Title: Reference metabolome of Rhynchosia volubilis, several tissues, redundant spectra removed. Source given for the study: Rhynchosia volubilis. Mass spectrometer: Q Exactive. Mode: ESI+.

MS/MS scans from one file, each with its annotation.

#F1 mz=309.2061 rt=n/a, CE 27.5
peak_list = {55.0552: (9, "C4H7+"), 57.0344: (35, "C3H5O+"), 67.0551: (37, "C5H7+"), 79.0549: (19, "C6H7+"), 81.0705: (19, "C6H9+"), 85.0655: (33, "C5H9O+"), 91.0548: (19, "C7H7+"), 93.0705: (19, "C7H9+"), 95.0497: (48, "C6H7O+"), 95.0862: (11, "C7H11+"), 105.0702: (15, "C8H9+"), 107.0859: (12, "C8H11+"), 109.0652: (36, "C7H9O+"), 113.0601: (100, "C6H9O2+"), 117.0700: (10, "C9H9+"), 119.0859: (7, "C9H11+"), 131.0858: (10, "C10H11+"), 135.0806: (34, "C9H11O+"), 189.0548: 12, 217.1593: (11, "C15H21O+ loss of C3H8O3"), 273.1851: (17, "C18H25O2+ loss of 2 H2O"), 291.1958: (51, "C18H27O3+ loss of H2O")}
Best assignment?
The ion is C18H29O4+. Confidence 0.97.
Structure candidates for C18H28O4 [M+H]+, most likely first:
9-L1-PhytoP (LMFA02030005), CCC1=C(C=CC(O)CCCCCCCC(=O)O)CCC1=O 0.11
none of these 0.89

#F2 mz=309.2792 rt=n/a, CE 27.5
peak_list = {55.0551: (18, "C4H7+"), 67.0551: (11, "C5H7+"), 69.0707: (100, "C5H9+"), 79.0550: (5, "C6H7+"), 81.0706: (32, "C6H9+"), 83.0862: (10, "C6H11+"), 85.0655: (5, "C5H9O+"), 93.0705: (12, "C7H9+"), 95.0861: (24, "C7H11+"), 97.0654: (5, "C6H9O+"), 97.1017: (10, "C7H13+"), 99.0809: (5, "C6H11O+"), 107.0861: (11, "C8H11+"), 109.1017: (12, "C8H13+"), 111.1172: (27, "C8H15+"), 121.1015: (9, "C9H13+"), 123.1172: (12, "C9H15+"), 135.1171: (6, "C10H15+"), 139.1119: (18, "C9H15O+"), 149.1328: (7, "C11H17+"), 291.2676: 5, 309.2786: (19, "precursor")}
Which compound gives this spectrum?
The ion is C20H37O2+. Likely class: Fatty Acyls. Confidence 1.00.

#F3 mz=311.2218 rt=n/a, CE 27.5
peak_list = {55.0551: (45, "C4H7+"), 67.0551: (66, "C5H7+"), 69.0707: (46, "C5H9+"), 79.0549: (67, "C6H7+"), 81.0706: (100, "C6H9+"), 83.0498: (31, "C5H7O+"), 91.0549: (47, "C7H7+"), 93.0704: (56, "C7H9+"), 95.0861: (66, "C7H11+"), 97.0655: (39, "C6H9O+"), 97.1019: (32, "C7H13+"), 105.0705: (44, "C8H9+"), 107.0860: (67, "C8H11+"), 109.1016: (28, "C8H13+"), 119.0857: (34, "C9H11+"), 121.1014: (31, "C9H13+"), 125.0966: (44, "C8H13O+"), 131.0857: (34, "C10H11+"), 133.1017: (26, "C10H13+"), 135.1170: (26, "C10H15+"), 275.2004: (75, "C18H27O2+ loss of 2 H2O"), 293.2108: (52, "C18H29O3+ loss of H2O")}
Annotation?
The ion is C18H31O4+. Likely class: Fatty Acyls. Confidence 1.00.

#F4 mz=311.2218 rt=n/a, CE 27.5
peak_list = {55.0552: (22, "C4H7+"), 57.0708: (14, "C4H9+"), 67.0551: (16, "C5H7+"), 69.0708: (11, "C5H9+"), 71.0863: (15, "C5H11+"), 79.0550: (9, "C6H7+"), 81.0706: (16, "C6H9+"), 83.0862: (10, "C6H11+"), 91.0550: (7, "C7H7+"), 93.0705: (10, "C7H9+"), 95.0862: (14, "C7H11+"), 97.1017: (15, "C7H13+"), 105.0705: (7, "C8H9+"), 107.0858: (7, "C8H11+"), 111.0444: (12, "C6H7O2+"), 121.0654: (9, "C8H9O+"), 125.0962: (10, "C8H13O+"), 153.0550: (8, "C8H9O3+"), 209.1174: (40, "C12H17O3+"), 237.1124: 34, 275.1994: 9, 293.2111: (100, "C18H29O3+ loss of H2O")}
Which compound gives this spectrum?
The ion is C18H31O4+. Confidence 0.99.

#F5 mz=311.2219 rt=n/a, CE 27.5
peak_list = {55.0551: (44, "C4H7+"), 67.0551: (77, "C5H7+"), 69.0708: (35, "C5H9+"), 71.0864: (55, "C5H11+"), 79.0549: (29, "C6H7+"), 81.0706: (54, "C6H9+"), 83.0498: (32, "C5H7O+"), 83.0862: (19, "C6H11+"), 91.0546: (26, "C7H7+"), 93.0705: (39, "C7H9+"), 95.0862: (65, "C7H11+"), 99.0810: (42, "C6H11O+"), 105.0704: (19, "C8H9+"), 107.0861: (22, "C8H11+"), 109.1017: (38, "C8H13+"), 119.0858: (26, "C9H11+"), 133.1015: (19, "C10H13+"), 139.1119: (65, "C9H15O+"), 151.1117: (34, "C10H15O+"), 173.1174: (20, "C9H17O3+"), 275.1998: 29, 293.2115: (100, "C18H29O3+ loss of H2O")}
Which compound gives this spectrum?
The ion is C18H31O4+. Confidence 1.00.

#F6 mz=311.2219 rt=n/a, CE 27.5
peak_list = {55.0552: (18, "C4H7+"), 57.0708: (31, "C4H9+"), 67.0551: (21, "C5H7+"), 69.0708: (14, "C5H9+"), 71.0862: (13, "C5H11+"), 79.0548: (11, "C6H7+"), 81.0707: (26, "C6H9+"), 83.0497: (11, "C5H7O+"), 83.0862: (11, "C6H11+"), 93.0705: (12, "C7H9+"), 95.0859: (14, "C7H11+"), 107.0860: (11, "C8H11+"), 111.0444: (16, "C6H7O2+"), 121.1014: (9, "C9H13+"), 133.0654: (17, "C9H9O+"), 153.0544: (18, "C8H9O3+"), 161.0601: (40, "C10H9O2+"), 191.1070: 10, 209.1173: (97, "C12H17O3+"), 237.1122: 77, 255.1235: 11, 293.2111: (100, "C18H29O3+ loss of H2O")}
What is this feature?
The ion is C18H31O4+. Confidence 0.99.

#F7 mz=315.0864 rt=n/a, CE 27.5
peak_list = {107.0496: (17, "C7H7O+"), 122.0366: 7, 123.0444: (15, "C7H7O2+"), 137.0598: (100, "C8H9O2+"), 153.0547: (5, "C8H9O3+"), 209.1176: 10, 255.0654: (16, "C15H11O4+ loss of C2H4O2"), 259.0968: (53, "C15H15O4+ loss of C2O2"), 287.0916: (26, "C16H15O5+ loss of CO"), 315.0866: (9, "precursor")}
What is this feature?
Ion C17H15O6+, likely [M+H]+ of C17H14O6; structure open. Confidence 0.74.

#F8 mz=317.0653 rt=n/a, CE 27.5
peak_list = {123.0445: (4, "C7H7O2+"), 139.0392: (100, "C7H7O3+"), 151.0392: (13, "C8H7O3+"), 179.0341: (14, "C9H7O4+"), 299.0552: (9, "C16H11O6+ loss of H2O"), 317.0659: (22, "precursor")}
Annotation?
The ion is C16H13O7+. Confidence 0.99.

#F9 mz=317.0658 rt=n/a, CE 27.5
peak_list = {92.0263: (4, "C6H4O+•"), 93.0341: (3, "C6H5O+"), 121.0286: (2, "C7H5O2+"), 126.0312: 1, 139.0391: (1, "C7H7O3+"), 151.0389: (1, "C8H7O3+"), 153.0184: (17, "C7H5O4+"), 153.0541: (2, "C8H9O3+"), 165.0183: (1, "C8H5O4+"), 201.0550: (1, "C12H9O3+"), 217.0499: (3, "C12H9O4+"), 228.0421: (4, "C13H8O4+•"), 229.0498: (9, "C13H9O4+ loss of C3H4O3"), 231.0285: (1, "C12H7O5+ loss of C4H6O2"), 245.0450: (4, "C13H9O5+ loss of C3H4O2"), 246.0523: (3, "C13H10O5+•"), 257.0449: (5, "C14H9O5+ loss of C2H4O2"), 273.0395: (4, "C14H9O6+ loss of C2H4O"), 274.0474: (6, "C14H10O6+•"), 285.0395: (7, "C15H9O6+ loss of CH4O"), 302.0423: (21, "C15H10O7+•"), 317.0657: (100, "precursor")}
Identity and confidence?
The ion is C16H13O7+. Confidence 1.00.

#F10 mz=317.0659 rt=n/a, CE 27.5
peak_list = {92.0263: (3, "C6H4O+•"), 93.0341: (3, "C6H5O+"), 107.0496: (3, "C7H7O+"), 121.0287: (3, "C7H5O2+"), 135.0443: (5, "C8H7O2+"), 139.0392: (2, "C7H7O3+"), 151.0389: (2, "C8H7O3+"), 153.0184: (17, "C7H5O4+"), 153.0545: (2, "C8H9O3+"), 163.0390: (3, "C9H7O3+"), 203.0344: (2, "C11H7O4+"), 217.0497: (3, "C12H9O4+"), 228.0422: (3, "C13H8O4+•"), 229.0499: (8, "C13H9O4+ loss of C3H4O3"), 245.0449: (4, "C13H9O5+ loss of C3H4O2"), 246.0525: (3, "C13H10O5+•"), 257.0448: (5, "C14H9O5+ loss of C2H4O2"), 273.0400: (4, "C14H9O6+ loss of C2H4O"), 274.0474: (7, "C14H10O6+•"), 285.0396: (8, "C15H9O6+ loss of CH4O"), 302.0424: (22, "C15H10O7+•"), 317.0659: (100, "precursor")}
What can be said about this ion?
The ion is C16H13O7+. Likely class: Flavonoids. Confidence 1.00.

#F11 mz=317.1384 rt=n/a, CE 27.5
peak_list = {68.9978: (10, "C3HO2+"), 113.0238: (6, "C5H5O3+"), 123.0446: (4, "C7H7O2+"), 133.0650: (33, "C9H9O+"), 153.0545: (8, "C8H9O3+"), 161.0598: (100, "C10H9O2+"), 165.0547: (9, "C9H9O3+"), 183.0656: (11, "C9H11O4+"), 203.0704: (34, "C12H11O3+"), 215.1071: (4, "C14H15O2+"), 229.0858: (6, "C14H13O3+ loss of C4H8O2"), 317.1379: (17, "precursor")}
Identity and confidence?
The ion is C18H21O5+. Confidence 0.99.

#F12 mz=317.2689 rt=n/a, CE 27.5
peak_list = {55.0549: (22, "C4H7+"), 60.0117: 15, 67.0550: (50, "C5H7+"), 69.0708: (47, "C5H9+"), 73.1049: 16, 81.0707: (84, "C6H9+"), 83.0862: (38, "C6H11+"), 91.0547: (15, "C7H7+"), 95.0862: (100, "C7H11+"), 99.0447: (15, "C5H7O2+"), 109.1014: (53, "C8H13+"), 123.1168: (23, "C9H15+"), 125.1322: (16, "C9H17+"), 221.2271: (28, "C16H29+ loss of C2H8O4"), 239.2365: (45, "C16H31O+ loss of C2H6O3")}
Which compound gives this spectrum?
Ion C18H37O4+, likely [M+H]+ of C18H36O4; structure open. Confidence 0.96.
Structure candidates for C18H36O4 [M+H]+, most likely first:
2,4-dihydroxyhexadecyl acetate, CCCCCCCCCCCCC(O)CC(O)COC(C)=O 0.14
none of these 0.86
